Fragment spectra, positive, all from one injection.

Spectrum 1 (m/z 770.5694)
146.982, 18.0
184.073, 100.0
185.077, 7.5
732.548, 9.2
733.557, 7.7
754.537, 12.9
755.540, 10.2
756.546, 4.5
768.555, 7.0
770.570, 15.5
Tentative composition C43H81NO8P+. Observed at 15.8 min.
Peak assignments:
- 770.570 = precursor
- 754.537 = C42H77NO8P+
- 732.548 = C40H79NO8P+

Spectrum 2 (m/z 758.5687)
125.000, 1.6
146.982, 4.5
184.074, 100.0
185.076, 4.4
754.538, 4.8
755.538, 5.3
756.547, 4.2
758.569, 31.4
Lipid PC 34:2 (C42H80NO8P, [M+H]+); chains and positions are not fixed. Confidence 0.96. Observed at 15.8 min.

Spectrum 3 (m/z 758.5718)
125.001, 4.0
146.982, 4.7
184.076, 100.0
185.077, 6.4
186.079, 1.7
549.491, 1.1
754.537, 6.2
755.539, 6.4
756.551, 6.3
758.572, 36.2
Lipid PC 34:2 (C42H80NO8P, [M+H]+); chains and positions are not fixed. Confidence 0.96. Observed at 15.8 min.

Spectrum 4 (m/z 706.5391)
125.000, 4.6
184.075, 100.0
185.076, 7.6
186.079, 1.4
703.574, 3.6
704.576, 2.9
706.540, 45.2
Lipid: PC 30:0 (C38H76NO8P, [M+H]+). Observed at 16.0 min.

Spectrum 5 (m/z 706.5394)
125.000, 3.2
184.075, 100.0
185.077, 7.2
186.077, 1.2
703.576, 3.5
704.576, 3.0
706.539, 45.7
Fragments are those of a phosphatidylcholine. Mass fits PC 30:0, C38H76NO8P, as [M+H]+. Observed at 16.0 min.

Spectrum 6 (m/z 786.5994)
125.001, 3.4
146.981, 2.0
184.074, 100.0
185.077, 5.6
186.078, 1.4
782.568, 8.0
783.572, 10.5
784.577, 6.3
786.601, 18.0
phosphatidylcholine; PC 36:2; C44H84NO8P; [M+H]+. Observed at 16.1 min.

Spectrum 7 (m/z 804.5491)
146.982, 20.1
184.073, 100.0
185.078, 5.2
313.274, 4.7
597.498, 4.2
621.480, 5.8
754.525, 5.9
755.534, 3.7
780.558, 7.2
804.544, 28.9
Lipid PC 38:7 (C46H78NO8P, [M+H]+); chains and positions are not fixed. Confidence 0.90. Observed at 16.1 min.
Peak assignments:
- 313.274 = C19H37O3+

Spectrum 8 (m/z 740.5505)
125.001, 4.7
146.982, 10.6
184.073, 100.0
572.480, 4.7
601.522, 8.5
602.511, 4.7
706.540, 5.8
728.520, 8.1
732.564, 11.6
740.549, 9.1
Composition C40H80NNaO7P+; not identified further. Likely class: Glycerophospholipids. This ion alone may not settle the call. Confidence 0.94. Observed at 16.1 min.

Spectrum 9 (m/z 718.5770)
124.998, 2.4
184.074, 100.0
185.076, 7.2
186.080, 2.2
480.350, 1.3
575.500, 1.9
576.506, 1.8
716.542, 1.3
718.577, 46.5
Level 3: PC O-32:1 | C40H80NO7P | [M+H]+. Observed at 16.1 min.

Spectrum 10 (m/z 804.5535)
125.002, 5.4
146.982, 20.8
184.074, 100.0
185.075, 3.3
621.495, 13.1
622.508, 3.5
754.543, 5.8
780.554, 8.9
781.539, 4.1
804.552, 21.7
Lipid PC 38:7 (C46H78NO8P, [M+H]+); chains and positions are not fixed. Confidence 0.91. Observed at 16.1 min.
Peak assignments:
- 804.552 = precursor
- 754.543 = C42H77NO8P+

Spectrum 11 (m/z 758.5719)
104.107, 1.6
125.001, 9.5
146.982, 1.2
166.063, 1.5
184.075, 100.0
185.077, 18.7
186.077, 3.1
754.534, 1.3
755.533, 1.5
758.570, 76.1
phosphatidylcholine; PC 34:2; C42H80NO8P; [M+H]+. Only the total of carbons and double bonds is known. Observed at 16.3 min.

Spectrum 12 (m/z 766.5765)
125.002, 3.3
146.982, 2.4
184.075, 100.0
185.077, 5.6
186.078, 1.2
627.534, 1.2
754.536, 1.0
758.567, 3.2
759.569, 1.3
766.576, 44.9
Composition C44H81NO7P+; not identified further. Likely class: Glycerophospholipids. Confidence 1.00. Observed at 16.4 min.

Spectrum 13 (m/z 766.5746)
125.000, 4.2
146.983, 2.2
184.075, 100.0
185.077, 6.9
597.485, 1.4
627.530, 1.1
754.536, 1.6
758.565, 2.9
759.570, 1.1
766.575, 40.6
Composition C44H81NO7P+; not identified further. Likely class: Glycerophospholipids. Confidence 1.00. Observed at 16.4 min.

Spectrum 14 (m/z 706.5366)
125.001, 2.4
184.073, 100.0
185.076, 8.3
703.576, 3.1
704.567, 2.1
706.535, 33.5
[M+H]+ of PC 30:0, C38H76NO8P (rule-based lipid annotation). Sum composition; the individual chains are not resolved. Observed at 16.5 min.

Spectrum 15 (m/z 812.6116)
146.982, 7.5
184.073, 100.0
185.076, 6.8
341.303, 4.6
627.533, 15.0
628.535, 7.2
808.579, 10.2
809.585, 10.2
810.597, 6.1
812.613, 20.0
Likely formula C46H86NO8P ([M+H]+, ion C46H87NO8P+). Likely class: Glycerophospholipids. Confidence 0.95. Observed at 16.5 min.
Peak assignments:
- 812.613 = precursor
- 627.533 = C41H71O4+
- 341.303 = C21H41O3+

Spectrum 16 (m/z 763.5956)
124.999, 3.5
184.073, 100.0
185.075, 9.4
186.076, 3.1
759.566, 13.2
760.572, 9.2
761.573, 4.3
Tentative composition C41H84N2O8P+. This ion alone may not settle the call. Confidence 0.66. Observed at 16.5 min.

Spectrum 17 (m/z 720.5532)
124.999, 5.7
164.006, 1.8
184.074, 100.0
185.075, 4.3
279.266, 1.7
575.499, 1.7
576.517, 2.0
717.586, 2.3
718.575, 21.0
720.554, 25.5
phosphatidylcholine; PC 31:0; C39H78NO8P; [M+H]+. Observed at 16.6 min.

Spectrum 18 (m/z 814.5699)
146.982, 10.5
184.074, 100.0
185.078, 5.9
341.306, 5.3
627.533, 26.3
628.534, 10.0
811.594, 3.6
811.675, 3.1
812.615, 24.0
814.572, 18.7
Composition C46H82NNaO7P+; not identified further. Likely class: Glycerophospholipids. This ion alone may not settle the call. Confidence 0.90. Observed at 16.7 min.
Peak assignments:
- 814.572 = precursor
- 341.306 = C21H41O3+

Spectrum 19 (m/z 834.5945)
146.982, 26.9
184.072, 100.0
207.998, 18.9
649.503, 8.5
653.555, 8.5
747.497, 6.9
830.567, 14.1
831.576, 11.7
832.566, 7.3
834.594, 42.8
Likely formula C48H84NO8P ([M+H]+, ion C48H85NO8P+). Likely class: Glycerophospholipids. Confidence 0.96. Observed at 16.7 min.
Peak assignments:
- 834.594 = precursor
- 747.497 = C43H72O8P+

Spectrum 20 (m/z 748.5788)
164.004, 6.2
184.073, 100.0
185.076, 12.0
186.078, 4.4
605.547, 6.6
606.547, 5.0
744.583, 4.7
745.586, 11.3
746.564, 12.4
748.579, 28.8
Likely formula C41H82NO8P ([M+H]+, ion C41H83NO8P+). Likely class: Glycerophospholipids. Confidence 0.98. Observed at 16.8 min.
Peak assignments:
- 748.579 = precursor
- 606.547 = C38H72NO4+

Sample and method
Sample origin: Homo sapiens
Acquired on: maXis
Extract: ethyl acetate:methanol:water 2:2:1
Clinical group: cystic fibrosis
Material: lung tissue
Study: Cystic Fibrosis Human lung tissue
Tags: cystic fibrosis, human tissue, lung
